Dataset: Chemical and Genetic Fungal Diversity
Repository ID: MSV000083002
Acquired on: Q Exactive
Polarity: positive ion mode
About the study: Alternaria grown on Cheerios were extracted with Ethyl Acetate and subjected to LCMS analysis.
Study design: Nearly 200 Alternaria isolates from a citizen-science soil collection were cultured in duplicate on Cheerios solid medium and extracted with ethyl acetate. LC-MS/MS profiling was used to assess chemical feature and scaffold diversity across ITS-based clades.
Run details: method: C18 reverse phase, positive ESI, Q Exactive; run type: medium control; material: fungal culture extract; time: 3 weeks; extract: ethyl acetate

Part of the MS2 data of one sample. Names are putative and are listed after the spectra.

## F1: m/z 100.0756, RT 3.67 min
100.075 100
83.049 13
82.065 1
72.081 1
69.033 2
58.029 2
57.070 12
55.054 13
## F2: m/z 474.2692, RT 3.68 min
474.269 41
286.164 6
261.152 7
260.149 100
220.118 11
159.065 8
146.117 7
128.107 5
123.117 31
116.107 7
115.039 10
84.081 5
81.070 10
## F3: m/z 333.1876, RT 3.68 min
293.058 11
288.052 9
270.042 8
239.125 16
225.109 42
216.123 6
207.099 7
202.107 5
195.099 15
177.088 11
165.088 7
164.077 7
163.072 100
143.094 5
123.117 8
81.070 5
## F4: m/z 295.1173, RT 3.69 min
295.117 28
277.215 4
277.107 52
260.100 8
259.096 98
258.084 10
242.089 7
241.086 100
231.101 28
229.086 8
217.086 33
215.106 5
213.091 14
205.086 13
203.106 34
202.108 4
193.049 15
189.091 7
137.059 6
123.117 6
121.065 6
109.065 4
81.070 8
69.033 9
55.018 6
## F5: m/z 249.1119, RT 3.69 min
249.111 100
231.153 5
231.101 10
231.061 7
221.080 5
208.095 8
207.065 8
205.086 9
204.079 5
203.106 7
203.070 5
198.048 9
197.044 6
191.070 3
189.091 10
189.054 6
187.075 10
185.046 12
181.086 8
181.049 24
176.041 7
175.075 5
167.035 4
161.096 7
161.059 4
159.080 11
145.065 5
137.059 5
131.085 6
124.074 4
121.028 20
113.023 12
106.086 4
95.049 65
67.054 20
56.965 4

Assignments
F1 (100.0756): Ion formula C5H10NO+; adduct and structure open.
Peak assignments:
  m/z 55.054 C4H7+
  m/z 57.070 C4H9+
  m/z 58.029 C2H4NO+
  m/z 69.033 C4H5O+
  m/z 72.081 C4H10N+
  m/z 82.065 C5H8N+
  m/z 83.049 C5H7O+
  m/z 100.075 C5H10NO+ precursor
F2 (474.2692): C23H40NO9+; most likely C23H39NO9 as [M+H]+. No structure assigned. Likely class: Carboxylic acids and derivatives. (p = 0.94).
Peak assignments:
  m/z 81.070 C6H9+
  m/z 84.081 C5H10N+
  m/z 115.039 C5H7O3+
  m/z 116.107 C6H14NO+
  m/z 123.117 C9H15+
  m/z 128.107 C7H14NO+
  m/z 146.117 C7H16NO2+
  m/z 159.065 C7H11O4+
  m/z 220.118 C9H18NO5+
  m/z 260.149 C12H22NO5+
  m/z 286.164 C14H24NO5+
  m/z 474.269 C23H40NO9+ precursor
Structure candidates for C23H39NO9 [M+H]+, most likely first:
  22% COC(=O)CCC(=O)OCCOCCN1C(C)(C)CC(OC(=O)CCC(=O)OC)CC1(C)C (in silico)
  78% not listed
F3 (333.1876): C12H25N6O5+; most likely C12H24N6O5 as [M+H]+. No structure assigned. (p = 0.94).
Peak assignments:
  m/z 81.070 C6H9+
  m/z 163.072 C6H7N6+
  m/z 165.088 C6H9N6+
  m/z 177.088 C7H9N6+
  m/z 202.107 C9H16NO4+
  m/z 239.125 C9H15N6O2+
Structure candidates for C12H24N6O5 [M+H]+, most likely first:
  47% COCN(COC)c1nc(NCO)nc(N(COC)COC)n1
  30% COCNc1nc(N(CO)COC)nc(N(COC)COC)n1
  23% not listed
F4 (295.1173): C15H19O6+; most likely C15H18O6 as [M+H]+. No structure assigned. (p = 0.98).
Peak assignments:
  m/z 55.018 C3H3O+
  m/z 69.033 C4H5O+
  m/z 81.070 C6H9+
  m/z 109.065 C7H9O+
  m/z 121.065 C8H9O+
  m/z 123.117 C9H15+
  m/z 137.059 C8H9O2+
  m/z 189.091 C12H13O2+
  m/z 193.049 C10H9O4+
  m/z 203.106 C13H15O2+
  m/z 205.086 C12H13O3+
  m/z 213.091 C14H13O2+
  m/z 215.106 C14H15O2+
  m/z 217.086 C13H13O3+
  m/z 229.086 C14H13O3+
  m/z 231.101 C14H15O3+
  m/z 241.086 C15H13O3+
  m/z 259.096 C15H15O4+
  m/z 277.107 C15H17O5+
  m/z 295.117 C15H19O6+ precursor
Structure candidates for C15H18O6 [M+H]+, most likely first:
  29% COc1cc(O)c2c(c1)C1CC(O)C(O)CC1(C)OC2=O
  3% Scytalol A, COc1cc(O)c2c(c1)C(O)C1CC(C)(O)OCC1C2=O
  68% not listed
F5 (249.1119): Ion formula C14H17O4+; adduct and structure open.
Peak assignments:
  m/z 67.054 C5H7+
  m/z 95.049 C6H7O+
  m/z 113.023 C5H5O3+
  m/z 121.028 C7H5O2+
  m/z 131.085 C10H11+
  m/z 137.059 C8H9O2+
  m/z 145.065 C10H9O+
  m/z 159.080 C11H11O+
  m/z 161.059 C10H9O2+
  m/z 161.096 C11H13O+
  m/z 175.075 C11H11O2+
  m/z 181.049 C9H9O4+
  m/z 181.086 C10H13O3+
  m/z 187.075 C12H11O2+
  m/z 189.054 C11H9O3+
  m/z 189.091 C12H13O2+
  m/z 191.070 C11H11O3+
  m/z 203.070 C12H11O3+
  m/z 203.106 C13H15O2+
  m/z 205.086 C12H13O3+
  m/z 207.065 C11H11O4+
  m/z 221.080 C12H13O4+
  m/z 231.101 C14H15O3+
  m/z 249.111 C14H17O4+ precursor
Structure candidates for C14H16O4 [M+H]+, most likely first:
  18% Sohirnone B, CC=CC=CC(=O)c1c(C)c(O)c(O)c(C)c1O
  4% Scalbucillin B, CC=CC=CC(=O)c1cc(CO)c(OC)cc1O
  78% not listed
